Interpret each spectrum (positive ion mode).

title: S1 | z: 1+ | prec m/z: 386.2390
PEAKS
87.0442;1.000 C4H7O2+,
351.1447;0.222,
89.0599;0.165 C4H9O2+,
333.1341;0.140,
368.1131;0.101,
114.0915;0.100,
133.0860;0.099 C6H13O3+,
369.1553;0.097,
305.1394;0.096,
368.1574;0.084,
287.1283;0.083,
351.1070;0.082,
323.1498;0.070,
323.1124;0.068,
136.0758;0.067,
369.2119;0.066 C16H33O9+ (loss of NH3),
103.0391;0.062 C4H7O3+,
305.1025;0.062
$$$$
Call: Ion C16H36NO9+, likely [M+NH4]+ of C16H32O9; structure open. Retention 4.4 min.

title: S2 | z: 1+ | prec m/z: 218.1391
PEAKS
155.1067;1.000 C9H15O2+ (loss of CH5NO2),
97.0648;0.254 C6H9O+,
113.0961;0.128 C7H13O+,
201.1121;0.123 C10H17O4+ (loss of NH3),
95.0856;0.088 C7H11+,
115.0754;0.049 C6H11O2+,
143.0703;0.043 C7H11O3+ (loss of C3H9NO),
172.1332;0.024
$$$$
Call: Composition C10H20NO4+; not identified further. Retention 4.4 min.

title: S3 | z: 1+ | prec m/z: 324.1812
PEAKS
288.1599;1.000 C17H22NO3+ (loss of 2 H2O),
306.1707;0.557 C17H24NO4+ (loss of H2O),
154.0499;0.367 C7H8NO3+,
295.1318;0.344,
240.1387;0.333 C16H18NO+ (loss of CH8O4),
197.1369;0.216,
250.1299;0.194,
257.1414;0.193 C16H19NO2+•,
246.1123;0.185 C14H16NO3+ (loss of C3H10O2),
242.1177;0.178 C15H16NO2+ (loss of C2H10O3),
168.0657;0.142 C8H10NO3+,
196.1333;0.122 C11H18NO2+,
256.1300;0.119 C13H20O5+•,
264.1617;0.118,
306.1361;0.116,
228.1023;0.081 C14H14NO2+ (loss of C3H12O3),
182.0809;0.080 C9H12NO3+,
260.1294;0.079
$$$$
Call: Ion C17H26NO5+, likely [M+H]+ of C17H25NO5; structure open. Retention 4.4 min.

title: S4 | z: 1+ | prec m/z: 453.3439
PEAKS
453.3436;1.000 C24H45N4O4+ precursor,
435.3330;0.672 C24H43N4O3+ (loss of H2O),
322.2490;0.366 C18H32N3O2+,
209.1649;0.364 C12H21N2O+,
114.0914;0.305 C6H12NO+,
226.1915;0.106 C12H24N3O+,
228.1595;0.104 C12H22NO3+,
96.0808;0.104 C6H10N+,
113.1073;0.063 C6H13N2+,
340.2596;0.058 C18H34N3O3+,
227.1754;0.055 C12H23N2O2+,
339.2752;0.036 C18H35N4O2+,
208.1808;0.025,
321.2650;0.022
$$$$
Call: Composition C24H45N4O4+; not identified further. Class: Lactams. Retention 4.4 min.

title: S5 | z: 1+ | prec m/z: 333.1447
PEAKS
333.1443;1.000 C17H21N2O5+ precursor,
301.1184;0.341 C16H17N2O4+ (loss of CH4O),
315.1345;0.196 C17H19N2O4+ (loss of H2O),
273.1230;0.159 C15H17N2O3+ (loss of C2H4O2),
315.0964;0.145,
289.1551;0.120 C16H21N2O3+ (loss of CO2),
287.1379;0.108,
315.1713;0.103,
301.1549;0.098,
305.1494;0.071 C16H21N2O4+ (loss of CO),
316.1189;0.067 C17H18NO5+ (loss of NH3),
287.0825;0.062,
257.1295;0.061 C15H17N2O2+ (loss of C2H4O3),
242.1176;0.059 C15H16NO2+ (loss of C2H5NO3),
273.0862;0.055 C14H13N2O4+ (loss of C3H8O),
85.0286;0.054 C4H5O2+,
288.1241;0.053,
166.0856;0.052 C9H12NO2+
$$$$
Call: Composition C17H21N2O5+; not identified further. Retention 4.5 min.

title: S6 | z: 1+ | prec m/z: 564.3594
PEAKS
89.0598;1.000 C4H9O2+ from *CCOCCO,
133.0860;0.687 C6H13O3+ from *CCOCCOCCO,
177.1122;0.200 C8H17O4+ from *CCOCCOCCOCCO,
87.0442;0.109 C4H7O2+,
547.3326;0.080 C24H51O13+ (loss of NH3),
131.0704;0.037 C6H11O3+,
221.1386;0.034 C10H21O5+ from *CCOCCOCCOCCOCCO,
175.0967;0.027 C8H15O4+
$$$$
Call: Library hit: dodecaethylene glycol; C24H50O13; [M+NH4]+; OCCOCCOCCOCCOCCOCCOCCOCCOCCOCCOCCOCCO. Class: Organic oxygen compounds / Organooxygen compounds. Retention 4.5 min.

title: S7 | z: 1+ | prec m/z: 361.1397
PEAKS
273.1235;1.000 C15H17N2O3+ (loss of C3H4O3),
301.1185;0.521 C16H17N2O4+ (loss of C2H4O2),
255.1131;0.428 C15H15N2O2+,
283.1078;0.419 C16H15N2O3+ (loss of C2H6O3),
361.1386;0.348 C18H21N2O6+ precursor,
333.1446;0.199 C17H21N2O5+ (loss of CO),
343.1285;0.154 C18H19N2O5+ (loss of H2O),
227.1183;0.135 C14H15N2O+,
315.1338;0.126 C17H19N2O4+ (loss of CH2O2),
178.0863;0.087 C10H12NO2+,
199.1232;0.078 C13H15N2+,
200.0943;0.075,
213.1027;0.071 C13H13N2O+,
185.1077;0.049 C12H13N2+,
241.0980;0.047 C14H13N2O2+,
297.1229;0.041 C17H17N2O3+ (loss of CH2O2 + H2O),
271.1080;0.040,
332.1393;0.039
$$$$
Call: Ion C18H21N2O6+, likely [M+H]+ of C18H20N2O6; structure open. Retention 4.5 min.
Structure candidates for C18H20N2O6 [M+H]+, most likely first: CC1=C(CCC(=O)O)C(=Cc2[nH]c(C=O)c(C)c2CCC(=O)O)NC1=O (in silico), p=9%; Cc1c(-c2[nH]c(C=O)c(CCC(=O)O)c2C)[nH]c(C=O)c1CCC(=O)O (in silico), p=3%; Cc1c(C=O)[nH]c(-c2[nH]c(C=O)c(C)c2CCC(=O)O)c1CCC(=O)O (in silico), p=3%; not listed, p=85%

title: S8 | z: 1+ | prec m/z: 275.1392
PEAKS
275.1393;1.000 C15H19N2O3+ precursor,
257.1284;0.191 C15H17N2O2+ (loss of H2O),
257.0921;0.087,
242.1048;0.069 C14H14N2O2+•,
229.0970;0.068 C13H13N2O2+ (loss of C2H6O),
229.1206;0.040,
228.0891;0.037 C13H12N2O2+•,
216.1257;0.035 C13H16N2O+•,
257.0499;0.031,
215.1177;0.025 C13H15N2O+ (loss of C2H4O2),
239.1191;0.024,
86.0966;0.020 C5H12N+,
121.0650;0.019 C8H9O+,
231.1133;0.017 C13H15N2O2+ (loss of C2H4O),
113.0599;0.017 C6H9O2+,
212.1062;0.017 C14H14NO+ (loss of CH5NO2),
212.1283;0.016,
243.1120;0.016 C14H15N2O2+ (loss of CH4O)
$$$$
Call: Composition C15H19N2O3+; not identified further. Retention 4.5 min.

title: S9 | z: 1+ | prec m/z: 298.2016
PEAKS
104.0706;1.000 C4H10NO2+,
298.2023;0.940 C16H28NO4+ precursor,
193.0067;0.595,
127.0754;0.503 C7H11O2+,
230.1387;0.412 C11H20NO4+ (loss of C5H8),
211.0173;0.292,
87.0442;0.274 C4H7O2+,
85.0649;0.240 C5H9O+,
109.0648;0.225 C7H9O+,
172.1332;0.207 C9H18NO2+,
81.0700;0.176 C6H9+,
116.0706;0.169 C5H10NO2+,
263.1279;0.160,
266.0599;0.150,
86.0602;0.141 C4H8NO+,
281.1385;0.124,
281.1013;0.105,
98.0601;0.098 C5H8NO+
$$$$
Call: Composition C16H28NO4+; not identified further. Retention 4.5 min.

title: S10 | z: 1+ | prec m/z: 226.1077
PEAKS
152.0707;1.000 C8H10NO2+ (loss of C3H6O2),
194.0812;0.820 C10H12NO3+ (loss of CH4O),
226.1070;0.228 C11H16NO4+ precursor,
122.0965;0.058 C8H12N+,
124.1121;0.051 C8H14N+,
134.0600;0.043 C8H8NO+ (loss of C3H8O3),
166.0861;0.036,
148.0755;0.033,
96.0808;0.031
$$$$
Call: Ion C11H16NO4+, likely [M+H]+ of C11H15NO4; structure open. Retention 4.5 min.

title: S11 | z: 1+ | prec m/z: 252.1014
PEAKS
121.0284;1.000,
252.1020;0.919 C11H15ClN5+ precursor,
195.0432;0.608 C8H8ClN4+ (loss of C3H7N),
100.0869;0.227 C4H10N3+,
193.0527;0.224 C10H10ClN2+ (loss of CH5N3),
234.0760;0.219,
216.0657;0.195,
114.0550;0.164,
97.0285;0.146,
206.0968;0.130,
170.0480;0.126 C7H9ClN3+ (loss of C4H6N2),
190.0863;0.094,
192.0655;0.087,
96.0444;0.051,
120.0444;0.047,
132.0656;0.047,
179.0856;0.045,
153.0213;0.043 C7H6ClN2+ (loss of C4H9N3)
$$$$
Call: Cycloguanil, CC1(C)N=C(N)N=C(N)N1c1ccc(Cl)cc1 or a close isomer (C11H14ClN5, [M+H]+). Retention 4.5 min.
Structure candidates for C11H14ClN5 [M+H]+, most likely first: Cycloguanil, CC1(C)N=C(N)N=C(N)N1c1ccc(Cl)cc1, p=46%; 1-(3-chlorophenyl)-6,6-dimethyl-1,3,5-triazine-2,4-diamine, CC1(C)N=C(N)N=C(N)N1c1cccc(Cl)c1, p=7%; not listed, p=47%

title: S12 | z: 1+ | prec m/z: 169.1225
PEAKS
127.1117;1.000 C8H15O+ (loss of C2H2O),
111.0804;0.948 C7H11O+ (loss of C3H6O),
109.1012;0.603 C8H13+ (loss of C2H4O2),
169.1223;0.254 C10H17O2+ precursor,
151.1117;0.027,
83.0856;0.026,
81.0700;0.020
$$$$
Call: Composition C10H17O2+; not identified further. Retention 4.6 min.

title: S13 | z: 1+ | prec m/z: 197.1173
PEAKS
179.1065;1.000 C11H15O2+ (loss of H2O),
197.1170;0.796 C11H17O3+ precursor,
135.1167;0.544 C10H15+ (loss of CH2O3),
107.0855;0.390 C8H11+ (loss of C3H6O3),
133.1011;0.372 C10H13+ (loss of CH2O2 + H2O),
161.0960;0.314 C11H13O+ (loss of 2 H2O),
93.0699;0.112 C7H9+,
105.0699;0.070 C8H9+ (loss of C3H8O3),
151.1117;0.059 C10H15O+ (loss of CH2O2),
119.0854;0.058 C9H11+ (loss of C2H6O3),
137.0959;0.044 C9H13O+ (loss of C2H4O2),
121.0647;0.043 C8H9O+ (loss of C3H8O2),
91.0542;0.041 C7H7+,
95.0491;0.034 C6H7O+,
109.1011;0.030 C8H13+ (loss of C3H4O3),
109.0647;0.025 C7H9O+ (loss of C4H8O2),
137.0596;0.022 C8H9O2+ (loss of C3H8O)
$$$$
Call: Loliolide, C11H16O3, [M+H]+, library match (level 2). SMILES CC1(C)CC(O)CC2(C)OC(=O)C=C12. (Organoheterocyclic compounds / Benzofurans). Retention 4.6 min.

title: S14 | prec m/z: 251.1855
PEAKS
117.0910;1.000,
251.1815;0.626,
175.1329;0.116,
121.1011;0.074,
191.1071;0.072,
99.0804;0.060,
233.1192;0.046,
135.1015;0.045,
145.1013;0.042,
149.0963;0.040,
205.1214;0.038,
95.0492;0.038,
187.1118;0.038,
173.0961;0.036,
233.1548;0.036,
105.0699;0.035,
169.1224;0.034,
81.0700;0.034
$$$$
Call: Not annotated. Retention 4.6 min.

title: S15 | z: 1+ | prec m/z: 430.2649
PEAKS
87.0442;1.000 C4H7O2+,
89.0598;0.154 C4H9O2+,
133.0859;0.107 C6H13O3+,
413.2377;0.046 C18H37O10+ (loss of NH3),
177.1123;0.033,
131.0703;0.026,
219.1225;0.026
$$$$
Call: Ion C18H40NO10+, likely [M+NH4]+ of C18H36O10; structure open. Retention 4.6 min.
Structure candidates for C18H36O10 [M+NH4]+, most likely first: CC(=O)OCCOCCOCCOCCOCCOCCOCCOCCO (in silico), p=19%; OCCOCCOCCOC=COCCOCCOCCOCCOCCO, p=4%; not listed, p=77%

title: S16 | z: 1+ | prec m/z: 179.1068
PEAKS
179.1065;1.000 C11H15O2+ precursor,
95.0492;0.600 C6H7O+ (loss of C5H8O),
133.1012;0.375 C10H13+ (loss of CH2O2),
161.0962;0.220 C11H13O+ (loss of H2O),
107.0856;0.188 C8H11+ (loss of C3H4O2),
105.0700;0.128 C8H9+ (loss of C3H6O2),
119.0856;0.104 C9H11+ (loss of C2H4O2),
93.0700;0.084 C7H9+ (loss of C4H6O2),
137.0962;0.069 C9H13O+ (loss of C2H2O),
91.0543;0.063 C7H7+ (loss of C4H8O2),
151.1119;0.060 C10H15O+ (loss of CO),
121.0649;0.052 C8H9O+ (loss of C3H6O),
133.0649;0.047 C9H9O+ (loss of C2H6O),
137.0599;0.043 C8H9O2+ (loss of C3H6),
162.0548;0.039,
95.0855;0.036 C7H11+ (loss of C4H4O2),
123.0805;0.035 C8H11O+ (loss of C3H4O),
109.1012;0.035 C8H13+ (loss of C3H2O2)
$$$$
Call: Composition C11H15O2+; not identified further. Retention 4.6 min.

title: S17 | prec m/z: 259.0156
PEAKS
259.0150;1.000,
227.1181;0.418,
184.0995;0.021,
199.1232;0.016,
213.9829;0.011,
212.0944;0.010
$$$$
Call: No annotation. Retention 4.6 min.

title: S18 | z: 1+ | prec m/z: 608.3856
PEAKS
89.0598;1.000 C4H9O2+,
133.0859;0.681 C6H13O3+,
177.1122;0.207 C8H17O4+,
87.0442;0.127 C4H7O2+,
591.3586;0.064,
131.0704;0.046,
221.1385;0.035 C10H21O5+,
175.0965;0.030
$$$$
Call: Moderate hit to HO-PEG13-OH, OCCOCCOCCOCCOCCOCCOCCOCCOCCOCCOCCOCCOCCO; C26H54O14 as [M+NH4]+. The formula is firmer than the structure. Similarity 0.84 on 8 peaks. Retention 4.6 min.

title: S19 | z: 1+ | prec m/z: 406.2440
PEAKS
406.2443;1.000 C19H36NO8+ precursor,
236.1495;0.703 C10H22NO5+,
388.2333;0.490 C19H34NO7+ (loss of H2O),
144.1020;0.103 C7H14NO2+,
125.0962;0.037 C8H13O+,
97.1013;0.024,
162.1125;0.022,
189.1122;0.022,
370.2225;0.015
$$$$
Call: Ion C19H36NO8+, likely [M+H]+ of C19H35NO8; structure open. Class: Fatty Acyls. Retention 4.6 min.

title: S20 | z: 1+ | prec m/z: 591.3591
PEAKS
89.0598;1.000 C4H9O2+ from *CCOCCO,
133.0859;0.717 C6H13O3+ from *CCOCCOCCO,
87.0442;0.195 C4H7O2+,
177.1125;0.154 C8H17O4+ from *CCOCCOCCOCCO,
256.0153;0.105,
86.0966;0.085,
109.0649;0.068 C7H9O+,
181.0972;0.062,
258.0121;0.058,
164.0701;0.057,
120.0810;0.046,
192.1384;0.042,
137.0599;0.040,
123.0440;0.039,
131.0704;0.039,
95.0855;0.038,
107.0699;0.038,
113.0598;0.037
$$$$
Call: [M+H]+ of C26H54O14: HO-PEG13-OH, OCCOCCOCCOCCOCCOCCOCCOCCOCCOCCOCCOCCOCCO. Class: Organooxygen compounds. Retention 4.6 min.
Structure candidates for C26H54O14 [M+H]+, most likely first: HO-PEG13-OH, OCCOCCOCCOCCOCCOCCOCCOCCOCCOCCOCCOCCOCCO, p=91%; not listed, p=9%

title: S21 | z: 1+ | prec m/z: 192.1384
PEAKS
192.1381;1.000 C12H18NO+ precursor,
91.0543;0.598 C7H7+,
175.1118;0.503 C12H15O+ (loss of NH3),
129.0698;0.394 C10H9+ (loss of C2H9NO),
157.1013;0.348 C12H13+ (loss of H2O + NH3),
174.1277;0.314 C12H16N+ (loss of H2O),
133.0648;0.259 C9H9O+ (loss of C3H9N),
177.0420;0.204,
117.0699;0.201 C9H9+ (loss of C3H9NO),
101.0836;0.165,
105.0699;0.144 C8H9+ (loss of C4H9NO),
120.0808;0.095 C8H10N+ (loss of C4H8O),
131.0856;0.081 C10H11+ (loss of C2H7NO),
105.0335;0.070 C7H5O+ (loss of C5H13N),
174.0549;0.058,
115.0542;0.036 C9H7+ (loss of C3H11NO),
142.0777;0.034,
100.0757;0.032 C5H10NO+ (loss of C7H8)
$$$$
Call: Ion C12H18NO+, likely [M+H]+ of C12H17NO; structure open. Retention 4.6 min.

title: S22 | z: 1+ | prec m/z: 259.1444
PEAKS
227.1181;1.000 C14H15N2O+ (loss of CH4O),
259.1446;0.733 C15H19N2O2+ precursor,
184.0995;0.050,
241.1337;0.039,
199.1239;0.038,
212.0944;0.023
$$$$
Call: Ion C15H19N2O2+, likely [M+H]+ of C15H18N2O2; structure open. Retention 4.6 min.

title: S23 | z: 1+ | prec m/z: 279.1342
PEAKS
204.1021;1.000 C12H14NO2+ (loss of C2H5NO2),
105.0700;0.793 C8H9+,
233.1171;0.394,
122.0964;0.120 C8H12N+,
191.1064;0.106 C12H15O2+ (loss of C2H4N2O2),
261.1135;0.080,
158.0449;0.076 C6H8NO4+,
215.1062;0.076,
112.0393;0.075 C5H6NO2+,
219.1000;0.071,
191.0700;0.063 C11H11O3+ (loss of C3H8N2O),
173.0962;0.060 C12H13O+,
177.0909;0.054 C11H13O2+,
201.0906;0.045 C13H13O2+ (loss of CH6N2O2),
145.1012;0.043 C11H13+,
159.0806;0.041 C11H11O+,
123.0806;0.041 C8H11O+,
243.1004;0.041
$$$$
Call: Ion C14H19N2O4+, likely [M+H]+ of C14H18N2O4; structure open. Class: Carboxylic acids and derivatives. Retention 4.7 min.
Structure candidates for C14H18N2O4 [M+H]+, most likely first: 2-[[4-oxo-4-(2-phenylethylamino)butanoyl]amino]acetic acid, O=C(O)CNC(=O)CCC(=O)NCCc1ccccc1 (in silico), p=21%; not listed, p=79%

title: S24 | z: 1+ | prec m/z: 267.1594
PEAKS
99.0441;1.000 C5H7O2+,
189.1275;0.579 C13H17O+ (loss of C2H6O3),
207.1017;0.565 C12H15O3+ (loss of C3H8O),
101.0598;0.483 C5H9O2+,
231.1376;0.482 C15H19O2+ (loss of 2 H2O),
191.1066;0.474 C12H15O2+ (loss of C3H8O2),
121.1012;0.468,
171.1169;0.449 C13H15+ (loss of C2H8O4),
149.0962;0.444 C10H13O+,
93.0700;0.440 C7H9+,
173.0962;0.406 C12H13O+ (loss of C3H10O3),
221.1166;0.385 C13H17O3+ (loss of C2H6O),
249.1458;0.358,
109.0649;0.357 C7H9O+,
107.0856;0.344 C8H11+,
167.1068;0.333 C10H15O2+,
147.1168;0.327 C11H15+,
127.0754;0.319 C7H11O2+
$$$$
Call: Composition C15H23O4+; not identified further. Retention 4.7 min.

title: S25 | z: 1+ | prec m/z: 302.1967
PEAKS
127.0754;1.000 C7H11O2+,
99.0441;0.410 C5H7O2+,
188.0918;0.340 C8H14NO4+,
231.1383;0.293 C15H19O2+ (loss of H9NO3),
83.0493;0.268 C5H7O+,
267.1595;0.249 C15H23O4+ (loss of H2O + NH3),
249.1490;0.240 C15H21O3+ (loss of 2 H2O + NH3),
167.1068;0.208 C10H15O2+,
189.1275;0.161 C13H17O+,
284.1383;0.138,
284.1865;0.137 C15H26NO4+ (loss of H2O),
170.0813;0.137 C8H12NO3+,
191.1068;0.126 C12H15O2+,
109.0649;0.113 C7H9O+,
267.1225;0.106,
173.0963;0.104 C12H13O+,
171.1169;0.103 C13H15+,
149.0963;0.090 C10H13O+
$$$$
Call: Composition C15H28NO5+; not identified further. Retention 4.7 min.

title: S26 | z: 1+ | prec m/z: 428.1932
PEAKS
393.1547;1.000 C20H25O8+ (loss of H2O + NH3),
375.1440;0.843 C20H23O7+ (loss of 2 H2O + NH3),
153.0911;0.592 C9H13O2+,
135.0804;0.578 C9H11O+,
411.1702;0.535,
347.1493;0.514 C19H23O6+ (loss of CH7NO3),
315.1227;0.474 C18H19O5+,
103.0390;0.401 C4H7O3+,
365.1601;0.375 C19H25O7+ (loss of CH5NO2),
357.1335;0.373 C20H21O6+ (loss of H9NO3),
329.1384;0.353 C19H21O5+ (loss of CH9NO4),
393.1160;0.311,
333.1331;0.296 C18H21O6+ (loss of C2H9NO3),
107.0856;0.285 C8H11+,
89.0598;0.266 C4H9O2+,
365.1223;0.247 C18H21O8+ (loss of C2H9NO),
133.0860;0.245 C6H13O3+,
87.0442;0.222 C4H7O2+
$$$$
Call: Ion C20H30NO9+, likely [M+NH4]+ of C20H26O9; structure open. Retention 4.7 min.

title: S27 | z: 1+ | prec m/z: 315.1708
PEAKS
315.1703;1.000 C18H23N2O3+ precursor,
121.0648;0.771 C8H9O+,
193.0972;0.191 C10H13N2O2+,
194.1050;0.177 C10H14N2O2+•,
203.1179;0.164 C12H15N2O+,
175.0868;0.099 C10H11N2O+,
204.1259;0.091 C12H16N2O+•,
176.0945;0.033,
95.0604;0.027,
297.1602;0.026,
297.1238;0.018
$$$$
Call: Ion C18H23N2O3+, likely [M+H]+ of C18H22N2O3; structure open. Retention 4.7 min.

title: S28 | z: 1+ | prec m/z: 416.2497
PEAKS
103.0755;1.000 C5H11O2+,
131.0704;0.539 C6H11O3+,
191.0914;0.376 C8H15O5+,
89.0599;0.371 C4H9O2+,
99.0441;0.345 C5H7O2+,
381.1546;0.323,
363.1436;0.251,
159.1017;0.221 C8H15O3+,
191.1273;0.219 C9H19O4+,
335.1491;0.211,
247.1164;0.190,
398.1657;0.189,
399.2229;0.179 C17H35O10+ (loss of NH3),
101.0600;0.172 C5H9O2+,
95.0492;0.167 C6H7O+,
127.0753;0.167 C7H11O2+,
75.0444;0.151 C3H7O2+,
317.1386;0.150
$$$$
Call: Ion C17H38NO10+, likely [M+NH4]+ of C17H34O10; structure open. Retention 4.7 min.

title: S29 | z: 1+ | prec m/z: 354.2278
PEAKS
354.2281;1.000 C19H32NO5+ precursor,
336.2173;0.341 C19H30NO4+ (loss of H2O),
114.0914;0.126 C6H12NO+,
193.0859;0.045 C11H13O3+,
165.0911;0.041 C10H13O2+,
126.1278;0.037 C8H16N+,
149.0963;0.030 C10H13O+,
318.2065;0.026 C19H28NO3+ (loss of 2 H2O),
175.0755;0.020 C11H11O2+,
125.0961;0.019 C8H13O+,
127.1118;0.017 C8H15O+,
147.0806;0.016 C10H11O+,
124.1122;0.014 C8H14N+,
96.0808;0.014 C6H10N+,
310.1538;0.011,
211.0962;0.011,
119.0856;0.011,
105.0700;0.010
$$$$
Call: Ion C19H32NO5+, likely [M+H]+ of C19H31NO5; structure open. Retention 4.7 min.

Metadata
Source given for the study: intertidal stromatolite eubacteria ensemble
MS platform: Q Exactive
Method: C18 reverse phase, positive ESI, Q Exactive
Setting: stromatolite barrage pool
Site: S10
Material: pool water (dissolved organic matter)
Title: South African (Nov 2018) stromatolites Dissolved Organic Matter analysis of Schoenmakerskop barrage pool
